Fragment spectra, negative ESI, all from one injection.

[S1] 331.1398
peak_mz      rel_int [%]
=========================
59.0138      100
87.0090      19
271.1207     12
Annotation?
The ion is C15H23O8-. It comes off at 1071 s. Collision energy 30.
Annotated peaks: 87.0090: C3H3O3- | 59.0138: C2H3O2-

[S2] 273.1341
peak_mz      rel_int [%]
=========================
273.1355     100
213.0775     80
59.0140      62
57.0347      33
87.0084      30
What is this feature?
The ion is C13H21O6-. It comes off at 1071 s. Collision energy 30.
Annotated peaks: 273.1355: precursor | 213.0775: C10H13O5- loss of C3H8O | 87.0084: C3H3O3- | 59.0140: C2H3O2- | 57.0347: C3H5O-

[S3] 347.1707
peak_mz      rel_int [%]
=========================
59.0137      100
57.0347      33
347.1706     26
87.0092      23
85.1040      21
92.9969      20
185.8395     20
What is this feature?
The ion is C16H27O8-. It comes off at 1071 s. Collision energy 30.
Annotated peaks: 347.1706: precursor | 87.0092: C3H3O3- | 59.0137: C2H3O2- | 57.0347: C3H5O-

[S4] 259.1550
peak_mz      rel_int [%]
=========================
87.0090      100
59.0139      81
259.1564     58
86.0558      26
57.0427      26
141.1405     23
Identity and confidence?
The ion is C13H23O5-. It comes off at 1071 s. Collision energy 30.
Annotated peaks: 259.1564: precursor | 87.0090: C3H3O3- | 59.0139: C2H3O2-

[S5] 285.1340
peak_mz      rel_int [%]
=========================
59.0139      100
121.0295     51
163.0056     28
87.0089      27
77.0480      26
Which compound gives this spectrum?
The ion is C14H21O6-. It comes off at 1071 s. Collision energy 30.
Annotated peaks: 121.0295: C7H5O2- | 87.0089: C3H3O3- | 59.0139: C2H3O2-

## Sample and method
Organism: Caenorhabditis elegans
Mass spectrometer: Thermo Orbitrap ID-X Tribrid
Medium: NGM plates with OP50, 51 mM NaCl
Material: whole worms (day 1 adults)
Genotype: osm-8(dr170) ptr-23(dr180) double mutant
Method: negative mode lipidomics, C18
Time: day 1 adult
Sample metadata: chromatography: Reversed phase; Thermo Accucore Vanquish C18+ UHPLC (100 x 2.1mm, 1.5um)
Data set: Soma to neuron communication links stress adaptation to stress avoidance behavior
